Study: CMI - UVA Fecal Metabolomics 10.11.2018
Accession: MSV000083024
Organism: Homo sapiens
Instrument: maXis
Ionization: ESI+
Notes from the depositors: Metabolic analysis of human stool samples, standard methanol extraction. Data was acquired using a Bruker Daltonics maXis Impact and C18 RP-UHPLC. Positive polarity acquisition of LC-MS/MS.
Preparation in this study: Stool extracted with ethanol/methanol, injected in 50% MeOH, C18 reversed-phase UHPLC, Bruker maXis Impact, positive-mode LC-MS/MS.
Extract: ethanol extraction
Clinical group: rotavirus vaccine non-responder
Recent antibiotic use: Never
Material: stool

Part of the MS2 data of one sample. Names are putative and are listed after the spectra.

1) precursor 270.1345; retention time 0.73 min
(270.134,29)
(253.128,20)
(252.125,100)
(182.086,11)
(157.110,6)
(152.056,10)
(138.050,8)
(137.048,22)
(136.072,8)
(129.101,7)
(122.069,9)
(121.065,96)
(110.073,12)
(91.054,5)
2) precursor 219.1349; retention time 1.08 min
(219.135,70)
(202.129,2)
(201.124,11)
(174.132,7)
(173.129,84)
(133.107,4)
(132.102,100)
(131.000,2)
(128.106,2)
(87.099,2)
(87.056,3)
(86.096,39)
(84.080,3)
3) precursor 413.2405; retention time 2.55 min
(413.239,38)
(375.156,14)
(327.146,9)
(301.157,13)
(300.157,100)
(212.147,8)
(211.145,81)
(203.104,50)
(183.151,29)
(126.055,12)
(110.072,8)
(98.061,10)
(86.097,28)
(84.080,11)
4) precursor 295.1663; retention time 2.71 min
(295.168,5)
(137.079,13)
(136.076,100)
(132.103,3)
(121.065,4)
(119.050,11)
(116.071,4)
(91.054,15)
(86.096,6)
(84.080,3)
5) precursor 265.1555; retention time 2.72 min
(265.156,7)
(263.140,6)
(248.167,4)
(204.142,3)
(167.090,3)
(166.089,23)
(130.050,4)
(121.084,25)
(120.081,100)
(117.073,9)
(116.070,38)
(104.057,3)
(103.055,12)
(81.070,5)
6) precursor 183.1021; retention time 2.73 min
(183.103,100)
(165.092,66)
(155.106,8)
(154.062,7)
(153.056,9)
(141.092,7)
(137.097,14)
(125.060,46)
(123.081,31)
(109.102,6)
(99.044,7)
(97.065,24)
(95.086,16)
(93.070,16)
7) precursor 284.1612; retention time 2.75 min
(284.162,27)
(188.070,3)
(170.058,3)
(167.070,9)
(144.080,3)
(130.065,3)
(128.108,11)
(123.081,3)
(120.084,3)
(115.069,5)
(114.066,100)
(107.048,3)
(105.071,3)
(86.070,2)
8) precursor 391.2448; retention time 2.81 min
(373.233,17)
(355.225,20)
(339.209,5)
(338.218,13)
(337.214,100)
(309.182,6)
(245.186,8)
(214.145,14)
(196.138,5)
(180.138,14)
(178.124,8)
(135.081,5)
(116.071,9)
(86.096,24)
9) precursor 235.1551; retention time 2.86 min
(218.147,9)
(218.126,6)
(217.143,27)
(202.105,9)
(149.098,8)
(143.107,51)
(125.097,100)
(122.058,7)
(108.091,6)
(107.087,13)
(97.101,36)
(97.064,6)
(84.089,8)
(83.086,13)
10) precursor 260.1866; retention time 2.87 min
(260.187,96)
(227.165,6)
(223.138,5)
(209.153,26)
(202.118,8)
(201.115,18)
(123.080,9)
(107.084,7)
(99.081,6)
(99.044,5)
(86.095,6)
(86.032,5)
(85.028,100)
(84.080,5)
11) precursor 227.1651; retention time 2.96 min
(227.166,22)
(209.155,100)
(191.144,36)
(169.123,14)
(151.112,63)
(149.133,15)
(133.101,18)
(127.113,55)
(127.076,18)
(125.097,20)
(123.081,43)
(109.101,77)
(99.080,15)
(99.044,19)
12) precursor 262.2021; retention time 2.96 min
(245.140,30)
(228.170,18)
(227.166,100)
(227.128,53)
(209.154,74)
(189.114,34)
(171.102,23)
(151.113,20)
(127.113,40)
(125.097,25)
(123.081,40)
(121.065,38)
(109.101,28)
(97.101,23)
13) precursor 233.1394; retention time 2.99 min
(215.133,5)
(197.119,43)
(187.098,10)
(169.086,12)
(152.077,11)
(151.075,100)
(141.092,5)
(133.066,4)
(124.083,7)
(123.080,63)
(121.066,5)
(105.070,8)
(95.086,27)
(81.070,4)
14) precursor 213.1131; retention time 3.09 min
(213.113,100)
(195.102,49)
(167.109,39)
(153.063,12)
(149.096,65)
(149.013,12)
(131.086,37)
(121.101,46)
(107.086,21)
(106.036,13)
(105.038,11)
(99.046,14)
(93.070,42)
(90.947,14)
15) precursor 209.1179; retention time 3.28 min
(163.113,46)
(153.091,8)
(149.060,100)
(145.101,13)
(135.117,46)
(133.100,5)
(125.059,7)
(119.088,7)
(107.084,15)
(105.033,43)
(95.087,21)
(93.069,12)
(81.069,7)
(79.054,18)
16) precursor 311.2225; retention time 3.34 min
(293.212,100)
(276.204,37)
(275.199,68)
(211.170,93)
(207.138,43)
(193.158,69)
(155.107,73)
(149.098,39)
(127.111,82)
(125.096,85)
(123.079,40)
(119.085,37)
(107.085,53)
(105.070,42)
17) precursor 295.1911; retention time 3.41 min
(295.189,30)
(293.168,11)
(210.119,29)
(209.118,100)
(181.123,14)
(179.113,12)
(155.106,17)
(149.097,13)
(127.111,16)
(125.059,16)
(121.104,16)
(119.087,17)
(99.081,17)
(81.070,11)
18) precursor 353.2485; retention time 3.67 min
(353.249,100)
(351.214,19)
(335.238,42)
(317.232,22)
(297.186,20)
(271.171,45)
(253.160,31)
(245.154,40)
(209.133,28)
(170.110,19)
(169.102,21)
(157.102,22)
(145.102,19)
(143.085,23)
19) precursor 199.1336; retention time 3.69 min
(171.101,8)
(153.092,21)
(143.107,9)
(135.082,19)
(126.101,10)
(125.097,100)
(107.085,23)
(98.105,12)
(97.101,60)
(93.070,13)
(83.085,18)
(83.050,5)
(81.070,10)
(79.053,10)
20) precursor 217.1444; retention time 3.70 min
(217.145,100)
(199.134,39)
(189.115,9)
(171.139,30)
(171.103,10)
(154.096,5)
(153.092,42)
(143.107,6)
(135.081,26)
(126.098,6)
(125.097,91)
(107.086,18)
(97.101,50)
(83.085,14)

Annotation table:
1 (270.1345): C13H20NO5+; most likely C13H19NO5 as [M+H]+. No structure assigned. Confidence 0.89.
Fragment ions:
  270.134 C13H20NO5+ (precursor)
  252.125 C13H18NO4+ (loss of H2O)
  152.056 C4H10NO5+
  137.048 C7H7NO2+•
  121.065 C8H9O+
  91.054 C7H7+
2 (219.1349): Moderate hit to Serylleucine, CC(C)CC(NC(=O)C(N)CO)C(=O)O; C9H18N2O4 as [M+H]+. The formula is firmer than the structure.
Fragment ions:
  219.135 C9H19N2O4+ (precursor)
  201.124 C9H17N2O3+ (loss of H2O)
  173.129 C8H17N2O2+ (loss of CH2O2)
  132.102 C6H14NO2+ (loss of C3H5NO2)
  87.056 C3H7N2O+
  86.096 C5H12N+
3 (413.2405): C19H33N4O6+; most likely C19H32N4O6 as [M+H]+. No structure assigned. Likely class: Polypeptides. Confidence 0.94.
Fragment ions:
  413.239 C19H33N4O6+ (precursor)
  301.157 C17H21N2O3+
  300.157 C13H22N3O5+
  211.145 C11H19N2O2+
  203.104 C8H15N2O4+
  183.151 C10H19N2O+
  126.055 C6H8NO2+
  110.072 C5H8N3+
  98.061 C5H8NO+
  86.097 C5H12N+
  84.080 C5H10N+
4 (295.1663): Putatively H-Tyr-Leu-OH (C15H22N2O4, [M+H]+): CC(C)CC(NC(=O)C(N)Cc1ccc(O)cc1)C(=O)O Alternative with the same formula: H-Tyr-Ile-OH (CCC(C)C(NC(=O)C(N)Cc1ccc(O)cc1)C(=O)O). Class: Organic acids and derivatives / Carboxylic acids and derivatives.
Fragment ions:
  295.168 C15H23N2O4+ (precursor)
  136.076 C8H10NO+
  132.103 C6H14NO2+
  121.065 C8H9O+
  119.050 C8H7O+
  91.054 C7H7+
  86.096 C5H12N+
5 (265.1555): C14H21N2O3+; most likely C14H20N2O3 as [M+H]+. No structure assigned. Likely class: Carboxylic acids and derivatives.
Fragment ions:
  265.156 C14H21N2O3+ (precursor)
  130.050 C5H8NO3+
  120.081 C8H10N+
  116.070 C5H10NO2+
  103.055 C8H7+
  81.070 C6H9+
6 (183.1021): Composition C10H15O3+; not identified further. Confidence 1.00.
Fragment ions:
  183.103 C10H15O3+ (precursor)
  165.092 C10H13O2+ (loss of H2O)
  155.106 C9H15O2+ (loss of CO)
  154.062 C8H10O3+•
  153.056 C8H9O3+ (loss of C2H6)
  141.092 C8H13O2+ (loss of C2H2O)
  137.097 C9H13O+ (loss of CH2O2)
  125.060 C7H9O2+ (loss of C3H6O)
  123.081 C8H11O+ (loss of C2H4O2)
  109.102 C8H13+ (loss of C2H2O3)
  99.044 C5H7O2+ (loss of C5H8O)
  97.065 C6H9O+ (loss of C4H6O2)
  95.086 C7H11+ (loss of C3H4O3)
  93.070 C7H9+ (loss of C3H6O3)
7 (284.1612): C13H22N3O4+ fits the precursor and fragments; [M+H]+ of C13H21N3O4. Structure not assigned.
Fragment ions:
  284.162 C13H22N3O4+ (precursor)
  167.070 C9H11O3+
  128.108 C7H14NO+
  114.066 C4H8N3O+
8 (391.2448): C18H35N2O7+; most likely C18H34N2O7 as [M+H]+. No structure assigned. Likely class: Carboxylic acids and derivatives. Confidence 0.91.
Fragment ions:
  373.233 C18H33N2O6+ (loss of H2O)
  355.225 C18H31N2O5+ (loss of 2 H2O)
  337.214 C18H29N2O4+ (loss of 3 H2O)
  309.182 C16H25N2O4+ (loss of C2H10O3)
  245.186 C12H25N2O3+
  214.145 C11H20NO3+
  180.138 C11H18NO+
  178.124 C11H16NO+
  135.081 C9H11O+
  116.071 C5H10NO2+
  86.096 C5H12N+
9 (235.1551): Composition C11H23O5+; not identified further. Confidence 0.94.
Fragment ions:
  143.107 C8H15O2+ (loss of C3H8O3)
  125.097 C8H13O+
  97.101 C7H13+
  97.064 C6H9O+
  83.086 C6H11+
10 (260.1866): Composition C13H26NO4+; not identified further. Likely class: Fatty Acyls.
Fragment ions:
  260.187 C13H26NO4+ (precursor)
  123.080 C8H11O+
  99.081 C6H11O+
  99.044 C5H7O2+
  85.028 C4H5O2+
11 (227.1651): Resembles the [M+H]+ spectrum of 7-methylidene-10-oxo-4-propan-2-ylundec-5-enoic acid (C=C(C=CC(CCC(=O)O)C(C)C)CCC(C)=O, m/z 253.1798); the precursor differs by -C2H2. Ion C13H23O3+, neutral C13H22O3. The link is tentative. Possibly an in-source product of 12.
Fragment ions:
  227.166 C13H23O3+ (precursor)
  209.155 C13H21O2+ (loss of H2O)
  191.144 C13H19O+ (loss of 2 H2O)
  169.123 C10H17O2+ (loss of C3H6O)
  151.112 C10H15O+ (loss of C3H8O2)
  149.133 C11H17+ (loss of C2H6O3)
  133.101 C10H13+ (loss of C3H10O3)
  127.113 C8H15O+
  127.076 C7H11O2+
  123.081 C8H11O+
  109.101 C8H13+
  99.044 C5H7O2+
12 (262.2021): C13H28NO4+; most likely C13H24O4 as [M+NH4]+. No structure assigned.
Fragment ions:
  227.166 C13H23O3+ (loss of H2O + NH3)
  209.154 C13H21O2+ (loss of 2 H2O + NH3)
  189.114 C9H17O4+ (loss of C4H11N)
  151.113 C10H15O+
  127.113 C8H15O+
  125.097 C8H13O+
  123.081 C8H11O+
  121.065 C8H9O+
  109.101 C8H13+
  97.101 C7H13+
13 (233.1394): C11H21O5+; most likely C11H20O5 as [M+H]+. No structure assigned.
Fragment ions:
  187.098 C9H15O4+ (loss of C2H6O)
  169.086 C9H13O3+ (loss of C2H8O2)
  151.075 C9H11O2+ (loss of C2H10O3)
  141.092 C8H13O2+ (loss of C3H8O3)
  123.080 C8H11O+
  121.066 C8H9O+
  105.070 C8H9+
  95.086 C7H11+
  81.070 C6H9+
14 (213.1131): Composition C11H17O4+; not identified further. Confidence 0.99.
Fragment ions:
  213.113 C11H17O4+ (precursor)
  195.102 C11H15O3+ (loss of H2O)
  149.096 C10H13O+ (loss of CH2O2 + H2O)
  131.086 C10H11+ (loss of CH6O4)
  121.101 C9H13+ (loss of C2H4O4)
  107.086 C8H11+
  93.070 C7H9+
15 (209.1179): Composition C12H17O3+; not identified further.
Fragment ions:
  163.113 C11H15O+ (loss of CH2O2)
  153.091 C9H13O2+ (loss of C3H4O)
  149.060 C9H9O2+ (loss of C3H8O)
  145.101 C11H13+ (loss of CH2O2 + H2O)
  135.117 C10H15+ (loss of C2H2O3)
  105.033 C7H5O+
  95.087 C7H11+
  79.054 C6H7+
16 (311.2225): Composition C18H31O4+; not identified further.
Fragment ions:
  293.212 C18H29O3+ (loss of H2O)
  211.170 C13H23O2+
  207.138 C13H19O2+
  155.107 C9H15O2+
  127.111 C8H15O+
  125.096 C8H13O+
  119.085 C9H11+
  107.085 C8H11+
  105.070 C8H9+
17 (295.1911): Composition C17H27O4+; not identified further. Confidence 0.99.
Fragment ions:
  295.189 C17H27O4+ (precursor)
  209.118 C12H17O3+ (loss of C5H10O)
  181.123 C11H17O2+
  149.097 C10H13O+
  125.059 C7H9O2+
  99.081 C6H11O+
  81.070 C6H9+
18 (353.2485): Composition C24H33O2+; not identified further. Likely class: Steroids and steroid derivatives.
Fragment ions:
  353.249 C24H33O2+ (precursor)
  335.238 C24H31O+ (loss of H2O)
  297.186 C20H25O2+ (loss of C4H8)
  271.171 C18H23O2+ (loss of C6H10)
  253.160 C18H21O+
  245.154 C16H21O2+
  209.133 C16H17+
  170.110 C13H14+•
  169.102 C13H13+
  157.102 C12H13+
  145.102 C11H13+
19 (199.1336): Composition C11H19O3+; not identified further. Confidence 1.00. Possibly an in-source product of 20.
Fragment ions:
  153.092 C9H13O2+ (loss of C2H6O)
  143.107 C8H15O2+ (loss of C3H4O)
  135.082 C9H11O+ (loss of C2H8O2)
  125.097 C8H13O+ (loss of C3H6O2)
  107.085 C8H11+ (loss of C3H8O3)
  97.101 C7H13+
  93.070 C7H9+
  83.085 C6H11+
  83.050 C5H7O+
  81.070 C6H9+
20 (217.1444): Composition C11H21O4+; not identified further. Confidence 1.00.
Fragment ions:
  217.145 C11H21O4+ (precursor)
  199.134 C11H19O3+ (loss of H2O)
  171.139 C10H19O2+ (loss of CH2O2)
  171.103 C9H15O3+ (loss of C2H6O)
  153.092 C9H13O2+ (loss of C2H8O2)
  143.107 C8H15O2+ (loss of C3H6O2)
  135.081 C9H11O+ (loss of C2H10O3)
  125.097 C8H13O+ (loss of C3H8O3)
  107.086 C8H11+
  97.101 C7H13+
  83.085 C6H11+
